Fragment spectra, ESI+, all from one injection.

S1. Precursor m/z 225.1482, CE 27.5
++++ (above 60% of base peak): 93.070 [C7H9+] 107.086 [C8H11+] 121.101 [C9H13+] 135.117 [C10H15+ (loss of C3H6O3)]
+++ (25-60%): 79.055 [C6H7+] 81.070 [C6H9+] 91.055 [C7H7+] 95.086 [C7H11+] 105.070 [C8H9+] 109.065 [C7H9O+] 119.086 [C9H11+] 121.065 [C8H9O+] 123.081 [C8H11O+] 135.080 [C9H11O+ (loss of C4H10O2)] 137.096 [C9H13O+ (loss of C4H8O2)] 149.096 [C10H13O+ (loss of C3H8O2)] 163.112 [C11H15O+ (loss of C2H6O2)] 165.091 [C10H13O2+ (loss of C3H8O)] 181.122 [C11H17O2+ (loss of C2H4O)]
++ (5-25%): 55.055 [C4H7+] 67.055 [C5H7+] 69.034 [C4H5O+] 83.050 [C5H7O+] 95.050 [C6H7O+] 109.101 [C8H13+] 133.101 [C10H13+ (loss of C3H8O3)] 145.101 [C11H13+ (loss of C2H8O3)] 147.080 [C10H11O+ (loss of C3H10O2)] 147.117 [C11H15+ (loss of C2H6O3)] 159.117 [C12H15+ (loss of CH6O3)] 161.133 [C12H17+ (loss of CH2O2 + H2O)] 167.107 [C10H15O2+ (loss of C3H6O)] 177.127 [C12H17O+ (loss of CH4O2)] 189.128 [C13H17O+ (loss of 2 H2O)] 207.137 [C13H19O2+ (loss of H2O)] 225.149 [C13H21O3+ (precursor)]
Assignment: Likely formula C13H20O3 ([M+H]+, ion C13H21O3+).

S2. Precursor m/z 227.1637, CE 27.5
++++ (above 60% of base peak): 95.049 [C6H7O+] 99.044 [C5H7O2+]
+++ (25-60%): 55.055 [C4H7+] 71.050 [C4H7O+] 81.070 [C6H9+] 93.070 [C7H9+] 97.065 [C6H9O+] 100.112 107.086 [C8H11+] 121.101 [C9H13+] 133.101 [C10H13+ (loss of C3H10O3)] 153.091 [C9H13O2+ (loss of C4H10O)] 227.161
++ (5-25%): 67.055 [C5H7+] 69.034 [C4H5O+] 69.070 [C5H9+] 79.055 [C6H7+] 83.086 [C6H11+] 85.065 [C5H9O+] 91.055 [C7H7+] 95.086 [C7H11+] 99.081 [C6H11O+] 105.070 [C8H9+] 109.065 [C7H9O+] 109.101 [C8H13+] 119.086 [C9H11+] 123.081 [C8H11O+] 123.117 [C9H15+] 125.096 [C8H13O+] 139.111 [C9H15O+ (loss of C4H8O2)] 149.132 [C11H17+ (loss of C2H6O3)] 167.071 171.102 [C9H15O3+ (loss of C4H8)] 173.133 [C13H17+ (loss of 3 H2O)] 191.143 [C13H19O+ (loss of 2 H2O)] 209.152
Assignment: Likely formula C13H22O3 ([M+H]+, ion C13H23O3+).

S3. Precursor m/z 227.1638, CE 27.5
++++ (above 60% of base peak): 107.086 [C8H11+] 121.101 [C9H13+] 149.096 [C10H13O+ (loss of C3H10O2)]
+++ (25-60%): 55.055 [C4H7+] 67.055 [C5H7+] 69.070 [C5H9+] 81.070 [C6H9+] 93.070 [C7H9+] 95.086 [C7H11+] 105.070 [C8H9+] 109.101 [C8H13+] 119.086 [C9H11+] 131.085 [C10H11+ (loss of C3H12O3)] 133.101 [C10H13+ (loss of C3H10O3)] 137.096 [C9H13O+ (loss of C4H10O2)] 149.132 [C11H17+ (loss of C2H6O3)] 151.112 [C10H15O+ (loss of C3H8O2)] 163.148 [C12H19+ (loss of CH2O2 + H2O)] 173.132 [C13H17+ (loss of 3 H2O)] 191.143 [C13H19O+ (loss of 2 H2O)] 209.153 [C13H21O2+ (loss of H2O)]
++ (5-25%): 69.034 [C4H5O+] 71.050 [C4H7O+] 79.055 [C6H7+] 83.050 [C5H7O+] 85.065 [C5H9O+] 91.055 [C7H7+] 97.065 [C6H9O+] 100.112 109.065 [C7H9O+] 123.081 [C8H11O+] 123.117 [C9H15+] 135.080 135.117 [C10H15+ (loss of C3H8O3)] 147.117 [C11H15+ (loss of C2H8O3)] 167.107 [C10H15O2+ (loss of C3H8O)]
Assignment: Likely formula C13H22O3 ([M+H]+, ion C13H23O3+).

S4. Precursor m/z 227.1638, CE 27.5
++++ (above 60% of base peak): 81.070 [C6H9+] 97.065 [C6H9O+] 107.086 [C8H11+]
+++ (25-60%): 55.055 [C4H7+] 67.055 [C5H7+] 69.034 [C4H5O+] 69.071 [C5H9+] 71.050 [C4H7O+] 79.055 [C6H7+] 83.050 [C5H7O+] 93.070 [C7H9+] 95.086 [C7H11+] 105.070 [C8H9+] 109.065 [C7H9O+] 109.101 [C8H13+] 121.101 [C9H13+] 125.096 [C8H13O+] 151.112 [C10H15O+ (loss of C3H8O2)] 163.148 [C12H19+ (loss of CH2O2 + H2O)] 173.132 [C13H17+ (loss of 3 H2O)] 191.143 [C13H19O+ (loss of 2 H2O)]
++ (5-25%): 83.086 [C6H11+] 91.055 [C7H7+] 95.049 [C6H7O+] 97.102 [C7H13+] 111.081 [C7H11O+] 121.065 [C8H9O+] 123.080 [C8H11O+] 123.117 [C9H15+] 131.086 [C10H11+ (loss of C3H12O3)] 133.101 [C10H13+ (loss of C3H10O3)] 135.080 137.096 [C9H13O+ (loss of C4H10O2)] 147.116 [C11H15+ (loss of C2H8O3)] 149.133 [C11H17+ (loss of C2H6O3)] 209.153 [C13H21O2+ (loss of H2O)]
Assignment: Composition C13H23O3+; not identified further.

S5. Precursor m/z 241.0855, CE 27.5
++++ (above 60% of base peak): 241.086 [C15H13O3+ (precursor)]
+++ (25-60%): 55.019 [C3H3O+] 171.080 [C12H11O+ (loss of C3H2O2)] 181.065 [C13H9O+ (loss of C2H4O2)] 195.080 [C14H11O+ (loss of CH2O2)] 213.091 [C14H13O2+ (loss of CO)] 226.062 [C14H10O3+•]
++ (5-25%): 152.062 [C12H8+•] 153.070 [C12H9+ (loss of C3H4O3)] 165.070 [C13H9+ (loss of C2H4O3)] 170.073 [C12H10O+•] 180.057 [C13H8O+•] 182.072 [C13H10O+•] 197.059 [C13H9O2+ (loss of C2H4O)] 198.067 [C13H10O2+•] 208.051 [C14H8O2+•] 209.059 [C14H9O2+ (loss of CH4O)] 210.067 [C14H10O2+•] 223.075 [C15H11O2+ (loss of H2O)]
+ (below 5%): 68.998 [C3HO2+] 128.062 129.070 141.070 [C11H9+] 154.077 155.049 158.073 166.078 167.085 [C13H11+ (loss of C2H2O3)] 169.065 [C12H9O+ (loss of C3H4O2)] 183.080 [C13H11O+ (loss of C2H2O2)] 184.052 185.059 [C12H9O2+ (loss of C3H4O)] 185.095 [C13H13O+ (loss of C2O2)] 199.075 226.040 227.068
Assignment: Likely formula C15H12O3 ([M+H]+, ion C15H13O3+).
Possible structures for C15H12O3 [M+H]+ (probability): 0.16 Plicatol B, COc1cc(O)cc2ccc3cccc(O)c3c12; 0.03 flavanthrinin, COc1cc(O)cc2ccc3cc(O)ccc3c12; 0.81 other

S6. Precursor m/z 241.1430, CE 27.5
++++ (above 60% of base peak): 137.096 [C9H13O+] 177.127 [C12H17O+ (loss of CH2O2 + H2O)]
+++ (25-60%): 93.070 [C7H9+] 107.086 [C8H11+] 119.086 [C9H11+] 123.080 [C8H11O+] 135.080 [C9H11O+] 135.117 [C10H15+] 149.132 [C11H17+ (loss of C2H4O4)] 159.117 [C12H15+ (loss of CH6O4)] 223.132 [C13H19O3+ (loss of H2O)]
++ (5-25%): 55.055 [C4H7+] 67.055 [C5H7+] 69.034 [C4H5O+] 69.070 [C5H9+] 79.055 [C6H7+] 81.070 [C6H9+] 91.055 [C7H7+] 95.049 [C6H7O+] 95.086 [C7H11+] 105.070 [C8H9+] 107.049 [C7H7O+] 109.065 [C7H9O+] 109.101 [C8H13+] 121.065 [C8H9O+] 121.101 [C9H13+] 125.096 [C8H13O+] 131.085 [C10H11+] 133.101 [C10H13+] 165.070 181.065 181.086 [C10H13O3+ (loss of C3H8O)] 191.070 195.117 195.138 [C12H19O2+ (loss of CH2O2)] 205.122 [C13H17O2+ (loss of 2 H2O)]
Assignment: Likely formula C13H20O4 ([M+H]+, ion C13H21O4+).

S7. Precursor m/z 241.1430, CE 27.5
++++ (above 60% of base peak): 135.080 [C9H11O+] 137.096 [C9H13O+] 177.127 [C12H17O+ (loss of CH2O2 + H2O)]
+++ (25-60%): 93.070 [C7H9+] 107.086 [C8H11+] 119.086 [C9H11+] 123.081 [C8H11O+] 135.117 [C10H15+] 149.132 [C11H17+ (loss of C2H4O4)] 159.117 [C12H15+ (loss of CH6O4)] 223.132 [C13H19O3+ (loss of H2O)]
++ (5-25%): 55.055 [C4H7+] 57.070 [C4H9+] 67.055 [C5H7+] 69.034 [C4H5O+] 69.071 [C5H9+] 71.050 [C4H7O+] 79.055 [C6H7+] 81.070 [C6H9+] 91.054 [C7H7+] 95.050 [C6H7O+] 95.086 [C7H11+] 105.070 [C8H9+] 109.065 [C7H9O+] 109.101 [C8H13+] 121.065 [C8H9O+] 121.101 [C9H13+] 122.073 133.101 [C10H13+] 181.086 [C10H13O3+ (loss of C3H8O)] 195.138 [C12H19O2+ (loss of CH2O2)] 205.122 [C13H17O2+ (loss of 2 H2O)]
+ (below 5%): 93.037 111.080 [C7H11O+] 131.085 [C10H11+] 163.111 [C11H15O+ (loss of C2H6O3)]
Assignment: Likely formula C13H20O4 ([M+H]+, ion C13H21O4+).

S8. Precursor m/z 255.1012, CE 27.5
++++ (above 60% of base peak): 255.101 [C16H15O3+ (precursor)]
++ (5-25%): 181.064 [C13H9O+ (loss of C3H6O2)] 184.088 [C13H12O+•] 194.072 [C14H10O+•] 195.080 [C14H11O+ (loss of C2H4O2)] 196.088 [C14H12O+•] 197.059 [C13H9O2+ (loss of C3H6O)] 212.083 [C14H12O2+•] 222.067 [C15H10O2+•] 223.075 [C15H11O2+ (loss of CH4O)] 224.083 [C15H12O2+•] 227.106 [C15H15O2+ (loss of CO)] 240.078 [C15H12O3+•]
+ (below 5%): 98.985 141.070 152.062 [C12H8+•] 153.069 [C12H9+] 159.117 165.070 [C13H9+ (loss of C3H6O3)] 166.077 169.064 [C12H9O+ (loss of C4H6O2)] 171.079 177.070 [C14H9+ (loss of C2H6O3)] 178.078 180.057 [C13H8O+•] 182.072 193.065 [C14H9O+ (loss of C2H6O2)] 197.096 206.073 207.044 209.059 [C14H9O2+ (loss of C2H6O)] 209.096 211.075 [C14H11O2+ (loss of C2H4O)] 225.055 [C14H9O3+ (loss of C2H6)] 226.062 237.092
Assignment: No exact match. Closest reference: 3,4,6-trimethoxyphenanthrene-2,7-diol, COc1cc2c(ccc3cc(O)c(OC)c(OC)c32)cc1O ([M+H]+ 301.1071), shifted by -46.0055 (-CH2O2). Likely C16H14O3, observed as [M+H]+. The formula is firmer than the structure. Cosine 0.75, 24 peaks.

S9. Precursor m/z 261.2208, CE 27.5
++++ (above 60% of base peak): 93.070 [C7H9+] 261.221 [C18H29O+ (precursor)]
+++ (25-60%): 67.055 [C5H7+] 79.055 [C6H7+] 81.070 [C6H9+] 91.055 [C7H7+] 95.086 [C7H11+] 107.086 [C8H11+] 121.101 [C9H13+] 135.117 [C10H15+] 149.132 [C11H17+] 243.210 [C18H27+ (loss of H2O)]
++ (5-25%): 55.055 [C4H7+] 69.071 [C5H9+] 83.086 [C6H11+] 95.050 [C6H7O+] 105.070 [C8H9+] 109.101 [C8H13+] 117.070 [C9H9+] 119.086 [C9H11+] 131.085 [C10H11+] 133.101 [C10H13+] 145.101 [C11H13+] 147.117 [C11H15+] 159.117 [C12H15+] 161.132 [C12H17+] 163.148 [C12H19+ (loss of C6H10O)] 173.132 [C13H17+ (loss of C5H12O)] 177.164 [C13H21+ (loss of C5H8O)] 187.148 [C14H19+ (loss of C4H10O)]
+ (below 5%): 57.071 [C4H9+] 85.065 [C5H9O+] 97.065 [C6H9O+] 99.081 [C6H11O+] 123.117 [C9H15+] 175.148 [C13H19+ (loss of C5H10O)]
Assignment: Composition C18H29O+; not identified further.

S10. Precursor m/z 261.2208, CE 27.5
++++ (above 60% of base peak): 79.055 [C6H7+] 93.070 [C7H9+] 261.221 [C18H29O+ (precursor)]
+++ (25-60%): 67.055 [C5H7+] 81.070 [C6H9+] 91.055 [C7H7+] 95.086 [C7H11+] 107.086 [C8H11+] 121.101 [C9H13+] 135.117 [C10H15+] 149.132 [C11H17+] 243.210 [C18H27+ (loss of H2O)]
++ (5-25%): 55.055 [C4H7+] 57.071 [C4H9+] 69.071 [C5H9+] 83.086 [C6H11+] 95.049 [C6H7O+] 105.070 [C8H9+] 109.101 [C8H13+] 117.070 [C9H9+] 119.086 [C9H11+] 123.117 [C9H15+] 131.085 [C10H11+] 133.101 [C10H13+] 145.101 [C11H13+] 147.116 [C11H15+] 159.116 [C12H15+] 161.132 [C12H17+] 163.148 [C12H19+ (loss of C6H10O)] 173.132 [C13H17+ (loss of C5H12O)] 175.148 [C13H19+ (loss of C5H10O)] 177.164 [C13H21+ (loss of C5H8O)] 187.148 [C14H19+ (loss of C4H10O)]
+ (below 5%): 70.055 85.065 [C5H9O+] 111.081 [C7H11O+]
Assignment: Composition C18H29O+; not identified further.

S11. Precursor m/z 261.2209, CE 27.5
++++ (above 60% of base peak): 79.055 [C6H7+] 93.070 [C7H9+] 261.221 [C18H29O+ (precursor)]
+++ (25-60%): 67.055 [C5H7+] 81.070 [C6H9+] 91.055 [C7H7+] 95.086 [C7H11+] 107.086 [C8H11+] 121.101 [C9H13+] 135.117 [C10H15+] 149.132 [C11H17+] 243.210 [C18H27+ (loss of H2O)]
++ (5-25%): 55.055 [C4H7+] 69.071 [C5H9+] 83.086 [C6H11+] 95.050 [C6H7O+] 105.070 [C8H9+] 109.101 [C8H13+] 117.070 [C9H9+] 119.086 [C9H11+] 123.117 [C9H15+] 131.085 [C10H11+] 133.101 [C10H13+] 145.101 [C11H13+] 147.117 [C11H15+] 159.117 [C12H15+] 161.132 [C12H17+] 163.148 [C12H19+ (loss of C6H10O)] 173.132 [C13H17+ (loss of C5H12O)] 175.148 [C13H19+ (loss of C5H10O)] 177.163 [C13H21+ (loss of C5H8O)] 187.148 [C14H19+ (loss of C4H10O)]
+ (below 5%): 57.071 [C4H9+] 85.065 [C5H9O+] 97.065 [C6H9O+] 99.081 [C6H11O+]
Assignment: Composition C18H29O+; not identified further.

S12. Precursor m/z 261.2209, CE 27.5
++++ (above 60% of base peak): 79.055 [C6H7+] 81.070 [C6H9+] 93.070 [C7H9+] 261.221 [C18H29O+ (precursor)]
+++ (25-60%): 67.055 [C5H7+] 91.055 [C7H7+] 95.086 [C7H11+] 107.086 [C8H11+] 121.101 [C9H13+] 135.117 [C10H15+] 149.132 [C11H17+] 163.148 [C12H19+ (loss of C6H10O)] 243.210 [C18H27+ (loss of H2O)]
++ (5-25%): 55.055 [C4H7+] 69.071 [C5H9+] 83.086 [C6H11+] 95.050 [C6H7O+] 105.070 [C8H9+] 109.101 [C8H13+] 117.070 [C9H9+] 119.086 [C9H11+] 131.086 [C10H11+] 133.101 [C10H13+] 145.101 [C11H13+] 147.117 [C11H15+] 159.117 [C12H15+] 161.132 [C12H17+] 173.132 [C13H17+ (loss of C5H12O)] 175.148 [C13H19+ (loss of C5H10O)] 177.164 [C13H21+ (loss of C5H8O)] 187.148 [C14H19+ (loss of C4H10O)]
+ (below 5%): 57.071 [C4H9+] 97.065 [C6H9O+] 99.081 [C6H11O+] 123.117 [C9H15+] 201.164 [C15H21+ (loss of C3H8O)]
Assignment: Composition C18H29O+; not identified further.

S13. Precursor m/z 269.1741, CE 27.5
++++ (above 60% of base peak): 67.055 [C5H7+] 81.070 [C6H9+] 93.070 [C7H9+]
+++ (25-60%): 57.034 [C3H5O+] 69.071 [C5H9+] 79.055 [C6H7+] 95.086 [C7H11+] 107.086 [C8H11+] 149.132 [C11H17+] 269.174 [C15H25O4+ (precursor)]
++ (5-25%): 55.055 [C4H7+] 57.071 [C4H9+] 71.050 [C4H7O+] 83.049 [C5H7O+] 83.086 [C6H11+] 91.055 [C7H7+] 95.049 [C6H7O+] 97.065 [C6H9O+] 105.070 [C8H9+] 111.081 [C7H11O+] 117.070 [C9H9+] 121.101 [C9H13+] 131.086 [C10H11+] 133.101 [C10H13+] 135.117 [C10H15+] 159.117 [C12H15+] 177.127 [C12H17O+ (loss of C3H8O3)] 195.138 [C12H19O2+ (loss of C3H6O2)]
+ (below 5%): 53.039 55.019 [C3H3O+] 85.065 [C5H9O+] 99.081 [C6H11O+] 109.101 [C8H13+] 119.085 [C9H11+] 121.065 123.117
Assignment: Composition C15H25O4+; not identified further.

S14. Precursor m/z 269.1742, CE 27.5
++++ (above 60% of base peak): 67.055 [C5H7+] 81.070 [C6H9+] 93.070 [C7H9+]
+++ (25-60%): 57.034 [C3H5O+] 69.071 [C5H9+] 79.055 [C6H7+] 95.086 [C7H11+] 107.086 [C8H11+] 121.101 [C9H13+] 149.132 [C11H17+] 269.174 [C15H25O4+ (precursor)]
++ (5-25%): 55.055 [C4H7+] 57.071 [C4H9+] 71.050 [C4H7O+] 71.086 [C5H11+] 83.050 [C5H7O+] 83.086 [C6H11+] 91.055 [C7H7+] 95.049 [C6H7O+] 97.065 [C6H9O+] 105.070 [C8H9+] 111.081 [C7H11O+] 117.070 [C9H9+] 131.085 [C10H11+] 133.101 [C10H13+] 135.117 [C10H15+] 159.117 [C12H15+] 177.127 [C12H17O+ (loss of C3H8O3)] 195.138 [C12H19O2+ (loss of C3H6O2)]
+ (below 5%): 53.039 55.019 65.039 85.065 [C5H9O+] 99.081 123.117 158.154
Assignment: Composition C15H25O4+; not identified further.

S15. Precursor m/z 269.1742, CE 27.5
++++ (above 60% of base peak): 67.055 [C5H7+] 81.070 [C6H9+] 93.070 [C7H9+]
+++ (25-60%): 57.034 [C3H5O+] 69.071 [C5H9+] 79.055 [C6H7+] 95.086 [C7H11+] 107.086 [C8H11+] 149.132 [C11H17+] 269.172 [C15H25O4+ (precursor)]
++ (5-25%): 55.055 [C4H7+] 57.071 [C4H9+] 83.050 [C5H7O+] 83.086 [C6H11+] 91.055 [C7H7+] 95.049 [C6H7O+] 97.065 [C6H9O+] 105.070 [C8H9+] 109.101 [C8H13+] 111.080 [C7H11O+] 117.070 [C9H9+] 119.085 [C9H11+] 121.101 [C9H13+] 123.117 [C9H15+] 131.085 [C10H11+] 133.101 [C10H13+] 135.117 [C10H15+] 145.101 [C11H13+] 157.101 [C12H13+] 159.117 [C12H15+] 177.127 [C12H17O+ (loss of C3H8O3)] 195.138 [C12H19O2+ (loss of C3H6O2)] 226.063 241.086
+ (below 5%): 71.050 [C4H7O+] 213.164
Assignment: Composition C15H25O4+; not identified further.

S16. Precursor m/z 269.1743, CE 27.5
++++ (above 60% of base peak): 67.055 [C5H7+] 81.070 [C6H9+] 93.070 [C7H9+]
+++ (25-60%): 69.071 [C5H9+] 79.055 [C6H7+] 91.055 [C7H7+] 95.086 [C7H11+] 107.086 [C8H11+] 149.132 [C11H17+] 159.117 [C12H15+] 269.171
++ (5-25%): 55.055 [C4H7+] 57.034 [C3H5O+] 71.050 [C4H7O+] 83.050 [C5H7O+] 83.086 [C6H11+] 95.050 [C6H7O+] 97.065 [C6H9O+] 105.070 [C8H9+] 109.065 [C7H9O+] 109.101 [C8H13+] 111.081 [C7H11O+] 117.070 [C9H9+] 119.086 [C9H11+] 121.101 [C9H13+] 123.117 [C9H15+] 131.086 [C10H11+] 133.101 [C10H13+] 135.117 [C10H15+] 145.101 [C11H13+] 151.111 [C10H15O+] 177.127 [C12H17O+ (loss of C3H8O3)] 195.138 [C12H19O2+ (loss of C3H6O2)] 209.132
+ (below 5%): 85.065 [C5H9O+] 99.081 [C6H11O+]
Assignment: Composition C15H25O4+; not identified further.

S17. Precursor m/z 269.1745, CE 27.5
++++ (above 60% of base peak): 67.055 [C5H7+] 81.070 [C6H9+] 93.070 [C7H9+]
+++ (25-60%): 57.034 [C3H5O+] 69.071 [C5H9+] 79.055 [C6H7+] 91.055 [C7H7+] 95.086 [C7H11+] 107.086 [C8H11+] 149.132 [C11H17+] 269.174 [C15H25O4+ (precursor)]
++ (5-25%): 55.055 [C4H7+] 71.050 [C4H7O+] 83.050 [C5H7O+] 83.086 [C6H11+] 85.065 [C5H9O+] 95.050 [C6H7O+] 97.065 [C6H9O+] 105.070 [C8H9+] 109.101 [C8H13+] 111.081 [C7H11O+] 117.070 [C9H9+] 119.086 [C9H11+] 121.065 [C8H9O+] 121.101 [C9H13+] 131.086 [C10H11+] 133.101 [C10H13+] 135.080 [C9H11O+] 135.117 [C10H15+] 159.117 [C12H15+] 161.059 177.127 [C12H17O+ (loss of C3H8O3)] 195.138 [C12H19O2+ (loss of C3H6O2)] 226.062 241.085
+ (below 5%): 157.101 [C12H13+]
Assignment: Composition C15H25O4+; not identified further.

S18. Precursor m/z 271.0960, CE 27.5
++++ (above 60% of base peak): 271.096 [C16H15O4+ (precursor)]
+++ (25-60%): 211.075 [C14H11O2+ (loss of C2H4O2)] 228.079 [C14H12O3+•]
++ (5-25%): 165.070 [C13H9+] 168.057 [C12H8O+•] 181.065 [C13H9O+ (loss of C3H6O3)] 182.072 [C13H10O+•] 183.080 [C13H11O+ (loss of C3H4O3)] 185.060 [C12H9O2+ (loss of C4H6O2)] 197.060 [C13H9O2+ (loss of C3H6O2)] 197.096 [C14H13O+ (loss of C2H2O3)] 210.067 [C14H10O2+•] 212.083 [C14H12O2+•] 213.055 [C13H9O3+ (loss of C3H6O)] 225.091 [C15H13O2+ (loss of CH2O2)] 239.071 [C15H11O3+ (loss of CH4O)] 243.103 253.086 [C16H13O3+ (loss of H2O)] 256.072
+ (below 5%): 81.034 [C5H5O+] 91.055 [C7H7+] 93.070 [C7H9+] 95.050 [C6H7O+] 95.086 121.065 [C8H9O+] 152.063 [C12H8+•] 159.081 [C11H11O+] 169.065 [C12H9O+] 171.080 [C12H11O+] 187.066 195.081 [C14H11O+ (loss of C2H4O3)] 196.052 [C13H8O2+•] 200.084 [C13H12O2+•] 225.128 238.061 255.066
Assignment: Composition C16H15O4+; not identified further.

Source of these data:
Study organism: Dioscorea bulbifera
MS platform: Q Exactive
Data set: Reference metabolome of Dioscorea bulbifera, several tissues, redundant spectra removed
